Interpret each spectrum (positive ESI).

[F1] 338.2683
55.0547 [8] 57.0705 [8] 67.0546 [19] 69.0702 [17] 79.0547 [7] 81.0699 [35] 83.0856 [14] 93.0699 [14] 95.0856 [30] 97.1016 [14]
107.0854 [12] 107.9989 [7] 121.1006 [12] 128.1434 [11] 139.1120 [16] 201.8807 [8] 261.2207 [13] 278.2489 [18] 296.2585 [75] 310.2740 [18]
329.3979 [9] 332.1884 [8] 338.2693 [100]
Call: Composition C20H36NO3+; not identified further. RT 6.8 min.
Peak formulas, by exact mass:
- 55.0547: C4H7+
- 57.0705: C4H9+
- 67.0546: C5H7+
- 69.0702: C5H9+
- 79.0547: C6H7+
- 81.0699: C6H9+
- 83.0856: C6H11+
- 93.0699: C7H9+
- 95.0856: C7H11+
- 97.1016: C7H13+
- 107.0854: C8H11+
- 121.1006: C9H13+
- 128.1434: C8H18N+
- 139.1120: C9H15O+ loss of C11H21NO2
- 261.2207: C18H29O+ loss of C2H7NO2
- 296.2585: C18H34NO2+ loss of C2H2O
- 310.2740: C19H36NO2+ loss of CO
- 338.2693: C20H36NO3+ (precursor)

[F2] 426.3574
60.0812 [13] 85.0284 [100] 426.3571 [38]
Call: CAR 18:1, C25H47NO4, [M+H]+; acylcarnitine by its class-specific fragments. RT 6.8 min.
Peak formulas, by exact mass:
- 60.0812: C3H10N+
- 85.0284: C4H5O2+
- 426.3571: C25H48NO4+ (precursor)

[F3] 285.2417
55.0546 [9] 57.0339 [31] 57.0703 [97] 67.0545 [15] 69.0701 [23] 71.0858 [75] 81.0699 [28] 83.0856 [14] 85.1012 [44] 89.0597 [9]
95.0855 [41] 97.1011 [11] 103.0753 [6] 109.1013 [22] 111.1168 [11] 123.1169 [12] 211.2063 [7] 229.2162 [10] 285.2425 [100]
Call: [M+H-H2O]+ of MG 14:0, C17H34O4; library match, given at the level the spectrum supports. Branching and the place of the chain on the backbone are not determined. RT 6.8 min.
Peak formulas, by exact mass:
- 55.0546: C4H7+
- 57.0339: C3H5O+
- 57.0703: C4H9+
- 67.0545: C5H7+
- 69.0701: C5H9+
- 71.0858: C5H11+
- 81.0699: C6H9+
- 83.0856: C6H11+
- 85.1012: C6H13+
- 95.0855: C7H11+ loss of C10H22O3
- 97.1011: C7H13+ loss of C10H20O3
- 103.0753: C5H11O2+ loss of C12H22O
- 109.1013: C8H13+ loss of C9H20O3
- 111.1168: C8H15+ loss of C9H18O3
- 123.1169: C9H15+ loss of C8H18O3
- 211.2063: C14H27O+ loss of C3H6O2
- 229.2162: C14H29O2+ loss of C3H4O
- 285.2425: C17H33O3+ (precursor)

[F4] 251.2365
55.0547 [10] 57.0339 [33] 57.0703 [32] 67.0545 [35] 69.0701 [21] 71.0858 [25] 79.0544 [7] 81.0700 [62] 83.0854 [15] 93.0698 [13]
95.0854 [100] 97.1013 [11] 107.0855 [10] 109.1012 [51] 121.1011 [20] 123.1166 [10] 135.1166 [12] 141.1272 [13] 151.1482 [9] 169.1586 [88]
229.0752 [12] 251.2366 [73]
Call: Composition C17H31O+; not identified further. RT 6.8 min.
Peak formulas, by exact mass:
- 55.0547: C4H7+ loss of C13H24O
- 57.0339: C3H5O+ loss of C14H26
- 57.0703: C4H9+ loss of C13H22O
- 67.0545: C5H7+ loss of C12H24O
- 69.0701: C5H9+ loss of C12H22O
- 71.0858: C5H11+ loss of C12H20O
- 79.0544: C6H7+ loss of C11H24O
- 81.0700: C6H9+ loss of C11H22O
- 83.0854: C6H11+ loss of C11H20O
- 93.0698: C7H9+ loss of C10H22O
- 95.0854: C7H11+ loss of C10H20O
- 97.1013: C7H13+ loss of C10H18O
- 107.0855: C8H11+ loss of C9H20O
- 109.1012: C8H13+ loss of C9H18O
- 121.1011: C9H13+ loss of C8H18O
- 123.1166: C9H15+ loss of C8H16O
- 135.1166: C10H15+ loss of C7H16O
- 141.1272: C9H17O+ loss of C8H14
- 151.1482: C11H19+ loss of C6H12O
- 169.1586: C11H21O+ loss of C6H10
- 251.2366: C17H31O+ (precursor)

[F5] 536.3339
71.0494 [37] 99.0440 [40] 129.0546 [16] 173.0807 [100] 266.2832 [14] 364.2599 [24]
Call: Composition C26H51NO8P+; not identified further. Likely class: Glycerophospholipids. RT 6.7 min.
Peak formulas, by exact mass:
- 71.0494: C4H7O+
- 99.0440: C5H7O2+
- 129.0546: C6H9O3+
- 173.0807: C8H13O4+
- 266.2832: C18H36N+
- 364.2599: C18H39NO4P+ loss of C8H12O4

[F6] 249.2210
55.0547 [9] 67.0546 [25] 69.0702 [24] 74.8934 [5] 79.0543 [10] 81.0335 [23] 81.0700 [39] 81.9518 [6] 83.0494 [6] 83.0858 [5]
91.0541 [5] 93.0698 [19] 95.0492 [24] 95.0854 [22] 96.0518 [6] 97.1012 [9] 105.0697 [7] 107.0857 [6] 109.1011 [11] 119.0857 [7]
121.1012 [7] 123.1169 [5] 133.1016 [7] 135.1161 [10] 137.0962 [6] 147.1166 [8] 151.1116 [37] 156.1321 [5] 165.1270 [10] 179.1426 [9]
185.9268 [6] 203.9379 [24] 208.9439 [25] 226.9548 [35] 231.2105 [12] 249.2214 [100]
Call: Composition C17H29O+; not identified further. RT 6.6 min.
Peak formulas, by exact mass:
- 55.0547: C4H7+ loss of C13H22O
- 67.0546: C5H7+ loss of C12H22O
- 69.0702: C5H9+ loss of C12H20O
- 79.0543: C6H7+ loss of C11H22O
- 81.0335: C5H5O+ loss of C12H24
- 81.0700: C6H9+ loss of C11H20O
- 83.0494: C5H7O+ loss of C12H22
- 83.0858: C6H11+ loss of C11H18O
- 91.0541: C7H7+ loss of C10H22O
- 93.0698: C7H9+ loss of C10H20O
- 95.0492: C6H7O+ loss of C11H22
- 95.0854: C7H11+ loss of C10H18O
- 97.1012: C7H13+ loss of C10H16O
- 105.0697: C8H9+ loss of C9H20O
- 107.0857: C8H11+ loss of C9H18O
- 109.1011: C8H13+ loss of C9H16O
- 119.0857: C9H11+ loss of C8H18O
- 121.1012: C9H13+ loss of C8H16O
- 123.1169: C9H15+ loss of C8H14O
- 133.1016: C10H13+ loss of C7H16O
- 135.1161: C10H15+ loss of C7H14O
- 137.0962: C9H13O+ loss of C8H16
- 147.1166: C11H15+ loss of C6H14O
- 151.1116: C10H15O+ loss of C7H14
- 165.1270: C11H17O+ loss of C6H12
- 179.1426: C12H19O+ loss of C5H10
- 231.2105: C17H27+ loss of H2O
- 249.2214: C17H29O+ (precursor)

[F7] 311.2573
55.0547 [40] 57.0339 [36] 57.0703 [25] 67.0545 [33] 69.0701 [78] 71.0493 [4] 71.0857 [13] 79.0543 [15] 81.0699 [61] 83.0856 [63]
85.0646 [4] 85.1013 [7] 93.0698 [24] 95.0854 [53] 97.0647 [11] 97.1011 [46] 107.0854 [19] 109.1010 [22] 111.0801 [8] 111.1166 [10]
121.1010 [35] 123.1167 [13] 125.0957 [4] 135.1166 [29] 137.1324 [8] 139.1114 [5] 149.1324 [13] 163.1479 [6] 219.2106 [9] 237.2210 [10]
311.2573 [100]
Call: Composition C19H35O3+; not identified further. Likely class: Glycerolipids. RT 7.0 min.
Peak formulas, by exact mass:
- 55.0547: C4H7+
- 57.0339: C3H5O+
- 57.0703: C4H9+
- 67.0545: C5H7+
- 69.0701: C5H9+
- 71.0493: C4H7O+
- 71.0857: C5H11+
- 79.0543: C6H7+
- 81.0699: C6H9+
- 83.0856: C6H11+
- 85.0646: C5H9O+
- 85.1013: C6H13+
- 93.0698: C7H9+
- 95.0854: C7H11+
- 97.0647: C6H9O+
- 97.1011: C7H13+
- 107.0854: C8H11+
- 109.1010: C8H13+
- 111.0801: C7H11O+
- 111.1166: C8H15+
- 121.1010: C9H13+ loss of C10H22O3
- 123.1167: C9H15+ loss of C10H20O3
- 125.0957: C8H13O+ loss of C11H22O2
- 135.1166: C10H15+ loss of C9H20O3
- 137.1324: C10H17+ loss of C9H18O3
- 139.1114: C9H15O+ loss of C10H20O2
- 149.1324: C11H17+ loss of C8H18O3
- 163.1479: C12H19+ loss of C7H16O3
- 219.2106: C16H27+ loss of C3H8O3
- 237.2210: C16H29O+ loss of C3H6O2
- 311.2573: C19H35O3+ (precursor)

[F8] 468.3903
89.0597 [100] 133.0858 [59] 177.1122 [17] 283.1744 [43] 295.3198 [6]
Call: Likely formula C24H50O7 ([M+NH4]+, ion C24H54NO7+). Likely class: Organooxygen compounds. RT 7.0 min.
Peak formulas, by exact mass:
- 283.1744: C12H27O7+ loss of C12H27N
Possible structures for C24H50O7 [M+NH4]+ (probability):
- Hexaethylene glycol monododecyl ether, CCCCCCCCCCCCOCCOCCOCCOCCOCCOCCO, p=15%
- CCCCCCCCCCC(C)OCCOCCOCCOCCOCCOCCO (in silico), p=5%
- CCCCCCCC(CCCC)OCCOCCOCCOCCOCCOCCO, p=4%
- other, p=76%

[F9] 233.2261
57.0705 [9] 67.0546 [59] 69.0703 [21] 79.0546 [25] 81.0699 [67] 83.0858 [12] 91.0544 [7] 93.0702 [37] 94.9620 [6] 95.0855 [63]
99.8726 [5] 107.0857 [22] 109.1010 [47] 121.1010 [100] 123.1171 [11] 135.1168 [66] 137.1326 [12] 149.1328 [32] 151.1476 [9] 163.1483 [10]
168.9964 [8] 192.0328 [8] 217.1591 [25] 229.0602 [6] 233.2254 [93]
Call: Composition C17H29+; not identified further. RT 6.9 min.
Peak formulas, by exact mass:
- 57.0705: C4H9+ loss of C13H20
- 67.0546: C5H7+ loss of C12H22
- 69.0703: C5H9+ loss of C12H20
- 79.0546: C6H7+ loss of C11H22
- 81.0699: C6H9+ loss of C11H20
- 83.0858: C6H11+ loss of C11H18
- 91.0544: C7H7+ loss of C10H22
- 93.0702: C7H9+ loss of C10H20
- 95.0855: C7H11+ loss of C10H18
- 107.0857: C8H11+ loss of C9H18
- 109.1010: C8H13+ loss of C9H16
- 121.1010: C9H13+ loss of C8H16
- 123.1171: C9H15+ loss of C8H14
- 135.1168: C10H15+ loss of C7H14
- 137.1326: C10H17+ loss of C7H12
- 149.1328: C11H17+ loss of C6H12
- 151.1476: C11H19+ loss of C6H10
- 163.1483: C12H19+ loss of C5H10
- 233.2254: C17H29+ (precursor)

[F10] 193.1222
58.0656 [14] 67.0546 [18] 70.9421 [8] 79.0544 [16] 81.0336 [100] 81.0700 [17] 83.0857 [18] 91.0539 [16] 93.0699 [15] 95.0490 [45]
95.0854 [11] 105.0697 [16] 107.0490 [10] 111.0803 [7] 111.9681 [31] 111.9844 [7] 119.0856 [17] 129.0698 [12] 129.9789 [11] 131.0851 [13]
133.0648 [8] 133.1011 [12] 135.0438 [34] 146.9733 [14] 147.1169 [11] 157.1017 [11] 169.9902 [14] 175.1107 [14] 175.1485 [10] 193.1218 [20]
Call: Composition C12H17O2+; not identified further. May be an in-source fragment. RT 6.7 min.
Peak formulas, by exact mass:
- 67.0546: C5H7+ loss of C7H10O2
- 79.0544: C6H7+ loss of C6H10O2
- 81.0336: C5H5O+ loss of C7H12O
- 81.0700: C6H9+ loss of C6H8O2
- 83.0857: C6H11+ loss of C6H6O2
- 91.0539: C7H7+ loss of C5H10O2
- 93.0699: C7H9+ loss of C5H8O2
- 95.0490: C6H7O+ loss of C6H10O
- 95.0854: C7H11+ loss of C5H6O2
- 105.0697: C8H9+ loss of C4H8O2
- 107.0490: C7H7O+ loss of C5H10O
- 111.0803: C7H11O+ loss of C5H6O
- 119.0856: C9H11+ loss of C3H6O2
- 129.0698: C10H9+ loss of C2H8O2
- 131.0851: C10H11+ loss of C2H6O2
- 133.0648: C9H9O+ loss of C3H8O
- 133.1011: C10H13+ loss of C2H4O2
- 135.0438: C8H7O2+ loss of C4H10
- 147.1169: C11H15+ loss of CH2O2
- 157.1017: C12H13+ loss of 2 H2O
- 175.1107: C12H15O+ loss of H2O
- 193.1218: C12H17O2+ (precursor)

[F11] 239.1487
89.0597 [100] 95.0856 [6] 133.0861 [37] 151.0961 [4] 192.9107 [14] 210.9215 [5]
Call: Composition C10H23O6+; not identified further. Likely class: Organooxygen compounds. May be an in-source fragment. RT 7.0 min.
Peak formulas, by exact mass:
- 89.0597: C4H9O2+ loss of C6H14O4
- 95.0856: C7H11+ loss of C3H12O6
- 133.0861: C6H13O3+ loss of C4H10O3
- 151.0961: C6H15O4+ loss of C4H8O2

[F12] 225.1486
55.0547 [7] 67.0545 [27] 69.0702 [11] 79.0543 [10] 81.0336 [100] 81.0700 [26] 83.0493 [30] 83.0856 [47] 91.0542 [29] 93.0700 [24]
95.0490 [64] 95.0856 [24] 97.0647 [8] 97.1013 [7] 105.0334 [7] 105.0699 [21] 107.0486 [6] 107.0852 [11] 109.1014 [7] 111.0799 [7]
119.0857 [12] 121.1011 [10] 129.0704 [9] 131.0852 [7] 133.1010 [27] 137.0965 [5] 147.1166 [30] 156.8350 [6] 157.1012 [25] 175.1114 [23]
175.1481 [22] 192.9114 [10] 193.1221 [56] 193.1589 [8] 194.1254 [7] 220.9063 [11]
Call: Composition C13H21O3+; not identified further. RT 6.7 min.
Peak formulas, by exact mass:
- 55.0547: C4H7+ loss of C9H14O3
- 67.0545: C5H7+ loss of C8H14O3
- 69.0702: C5H9+ loss of C8H12O3
- 79.0543: C6H7+ loss of C7H14O3
- 81.0336: C5H5O+ loss of C8H16O2
- 81.0700: C6H9+ loss of C7H12O3
- 83.0493: C5H7O+ loss of C8H14O2
- 83.0856: C6H11+ loss of C7H10O3
- 91.0542: C7H7+ loss of C6H14O3
- 93.0700: C7H9+ loss of C6H12O3
- 95.0490: C6H7O+ loss of C7H14O2
- 95.0856: C7H11+ loss of C6H10O3
- 97.0647: C6H9O+ loss of C7H12O2
- 97.1013: C7H13+ loss of C6H8O3
- 105.0334: C7H5O+ loss of C6H16O2
- 105.0699: C8H9+ loss of C5H12O3
- 107.0486: C7H7O+ loss of C6H14O2
- 107.0852: C8H11+ loss of C5H10O3
- 109.1014: C8H13+ loss of C5H8O3
- 111.0799: C7H11O+ loss of C6H10O2
- 119.0857: C9H11+ loss of C4H10O3
- 121.1011: C9H13+ loss of C4H8O3
- 129.0704: C10H9+ loss of C3H12O3
- 131.0852: C10H11+ loss of C3H10O3
- 133.1010: C10H13+ loss of C3H8O3
- 137.0965: C9H13O+ loss of C4H8O2
- 147.1166: C11H15+ loss of C2H6O3
- 157.1012: C12H13+ loss of CH8O3
- 175.1114: C12H15O+ loss of CH6O2
- 193.1221: C12H17O2+ loss of CH4O

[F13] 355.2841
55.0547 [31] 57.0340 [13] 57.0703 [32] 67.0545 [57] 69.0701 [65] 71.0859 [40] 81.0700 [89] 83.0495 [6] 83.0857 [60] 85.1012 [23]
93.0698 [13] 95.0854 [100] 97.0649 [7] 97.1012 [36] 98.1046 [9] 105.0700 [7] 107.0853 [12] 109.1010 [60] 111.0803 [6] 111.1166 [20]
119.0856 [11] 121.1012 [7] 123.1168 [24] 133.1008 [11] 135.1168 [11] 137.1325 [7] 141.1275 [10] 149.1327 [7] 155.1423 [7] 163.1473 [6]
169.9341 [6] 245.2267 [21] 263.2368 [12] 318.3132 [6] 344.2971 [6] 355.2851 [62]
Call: Composition C21H39O4+; not identified further. RT 6.7 min.
Peak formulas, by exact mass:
- 55.0547: C4H7+
- 57.0340: C3H5O+
- 57.0703: C4H9+
- 67.0545: C5H7+
- 69.0701: C5H9+
- 71.0859: C5H11+
- 81.0700: C6H9+
- 83.0495: C5H7O+
- 83.0857: C6H11+
- 85.1012: C6H13+
- 93.0698: C7H9+
- 95.0854: C7H11+
- 97.0649: C6H9O+
- 97.1012: C7H13+
- 105.0700: C8H9+
- 107.0853: C8H11+
- 109.1010: C8H13+
- 111.0803: C7H11O+
- 111.1166: C8H15+
- 119.0856: C9H11+
- 121.1012: C9H13+
- 123.1168: C9H15+
- 133.1008: C10H13+
- 135.1168: C10H15+
- 137.1325: C10H17+
- 141.1275: C9H17O+
- 149.1327: C11H17+
- 155.1423: C10H19O+
- 163.1473: C12H19+ loss of C9H20O4
- 245.2267: C18H29+ loss of C3H10O4
- 263.2368: C18H31O+ loss of C3H8O3
- 355.2851: C21H39O4+ (precursor)

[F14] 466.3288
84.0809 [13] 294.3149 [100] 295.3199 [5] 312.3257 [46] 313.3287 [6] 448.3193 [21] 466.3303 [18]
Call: Likely formula C23H48NO6P ([M+H]+, ion C23H49NO6P+). Likely class: Glycerophospholipids. RT 7.0 min.
Peak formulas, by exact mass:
- 84.0809: C5H10N+
- 294.3149: C20H40N+ loss of C3H9O6P
- 312.3257: C20H42NO+ loss of C3H7O5P
- 448.3193: C23H47NO5P+ loss of H2O
- 466.3303: C23H49NO6P+ (precursor)

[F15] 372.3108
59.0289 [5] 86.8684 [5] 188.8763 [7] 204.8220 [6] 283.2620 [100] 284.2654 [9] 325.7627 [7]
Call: Composition C21H42NO4+; not identified further. RT 6.7 min.
Peak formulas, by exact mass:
- 283.2620: C18H35O2+ loss of C3H7NO2

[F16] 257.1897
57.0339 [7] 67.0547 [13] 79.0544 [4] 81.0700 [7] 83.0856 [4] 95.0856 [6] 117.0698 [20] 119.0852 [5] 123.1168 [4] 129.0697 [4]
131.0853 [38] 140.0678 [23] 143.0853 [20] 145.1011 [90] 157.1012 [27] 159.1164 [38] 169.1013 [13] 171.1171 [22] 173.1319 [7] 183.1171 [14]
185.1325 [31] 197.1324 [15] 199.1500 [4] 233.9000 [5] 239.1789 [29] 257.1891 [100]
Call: Composition C18H25O+; not identified further. RT 7.0 min.
Peak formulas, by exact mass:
- 57.0339: C3H5O+
- 67.0547: C5H7+ loss of C13H18O
- 79.0544: C6H7+ loss of C12H18O
- 81.0700: C6H9+ loss of C12H16O
- 83.0856: C6H11+ loss of C12H14O
- 95.0856: C7H11+ loss of C11H14O
- 117.0698: C9H9+ loss of C9H16O
- 119.0852: C9H11+ loss of C9H14O
- 123.1168: C9H15+ loss of C9H10O
- 129.0697: C10H9+ loss of C8H16O
- 131.0853: C10H11+ loss of C8H14O
- 143.0853: C11H11+ loss of C7H14O
- 145.1011: C11H13+ loss of C7H12O
- 157.1012: C12H13+ loss of C6H12O
- 159.1164: C12H15+ loss of C6H10O
- 169.1013: C13H13+ loss of C5H12O
- 171.1171: C13H15+ loss of C5H10O
- 173.1319: C13H17+ loss of C5H8O
- 183.1171: C14H15+ loss of C4H10O
- 185.1325: C14H17+ loss of C4H8O
- 197.1324: C15H17+ loss of C3H8O
- 239.1789: C18H23+ loss of H2O
- 257.1891: C18H25O+ (precursor)

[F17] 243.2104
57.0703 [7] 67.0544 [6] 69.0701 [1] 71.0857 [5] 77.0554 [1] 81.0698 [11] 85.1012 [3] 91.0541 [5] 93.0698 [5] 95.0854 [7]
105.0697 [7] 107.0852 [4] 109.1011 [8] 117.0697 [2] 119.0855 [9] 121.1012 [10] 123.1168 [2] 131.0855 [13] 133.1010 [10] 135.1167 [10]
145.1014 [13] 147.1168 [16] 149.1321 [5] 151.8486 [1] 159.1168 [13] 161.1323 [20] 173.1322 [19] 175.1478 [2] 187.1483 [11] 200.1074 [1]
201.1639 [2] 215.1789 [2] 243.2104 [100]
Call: Composition C18H27+; not identified further. RT 7.0 min.
Peak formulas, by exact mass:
- 57.0703: C4H9+ loss of C14H18
- 67.0544: C5H7+ loss of C13H20
- 69.0701: C5H9+ loss of C13H18
- 71.0857: C5H11+ loss of C13H16
- 81.0698: C6H9+ loss of C12H18
- 85.1012: C6H13+ loss of C12H14
- 91.0541: C7H7+ loss of C11H20
- 93.0698: C7H9+ loss of C11H18
- 95.0854: C7H11+ loss of C11H16
- 105.0697: C8H9+ loss of C10H18
- 107.0852: C8H11+ loss of C10H16
- 109.1011: C8H13+ loss of C10H14
- 117.0697: C9H9+ loss of C9H18
- 119.0855: C9H11+ loss of C9H16
- 121.1012: C9H13+ loss of C9H14
- 123.1168: C9H15+ loss of C9H12
- 131.0855: C10H11+ loss of C8H16
- 133.1010: C10H13+ loss of C8H14
- 135.1167: C10H15+ loss of C8H12
- 145.1014: C11H13+ loss of C7H14
- 147.1168: C11H15+ loss of C7H12
- 149.1321: C11H17+ loss of C7H10
- 159.1168: C12H15+ loss of C6H12
- 161.1323: C12H17+ loss of C6H10
- 173.1322: C13H17+ loss of C5H10
- 175.1478: C13H19+ loss of C5H8
- 187.1483: C14H19+ loss of C4H8
- 201.1639: C15H21+ loss of C3H6
- 215.1789: C16H23+ loss of C2H4
- 243.2104: C18H27+ (precursor)
Possible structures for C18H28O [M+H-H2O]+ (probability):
- CCC=CCC=CCC=CC=CC(O)CC=CCC (in silico), p=4%
- CCC=CCC=CC=CC(O)CC=CCC=CCC (in silico), p=3%
- CCC=CCC=CCC=CCC=CC=CC(O)CC (in silico), p=3%
- other, p=90%

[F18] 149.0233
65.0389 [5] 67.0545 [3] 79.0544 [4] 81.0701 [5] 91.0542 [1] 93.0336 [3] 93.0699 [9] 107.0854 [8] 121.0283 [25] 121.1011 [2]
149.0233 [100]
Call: Composition C8H5O3+; not identified further. RT 6.7 min.
Peak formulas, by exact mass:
- 65.0389: C5H5+ loss of C3O3
- 93.0336: C6H5O+ loss of C2O2
- 121.0283: C7H5O2+ loss of CO
- 149.0233: C8H5O3+ (precursor)

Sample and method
Source: Mus musculus
Acquired on: Q Exactive
Preparation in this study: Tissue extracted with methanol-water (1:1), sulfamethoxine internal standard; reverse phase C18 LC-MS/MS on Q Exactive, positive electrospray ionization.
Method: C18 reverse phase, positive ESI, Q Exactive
Material: ovary
Sex: female
Extract: methanol-water (1:1)
Data set: ABX 3D Mouse Plates 17-21
Accession: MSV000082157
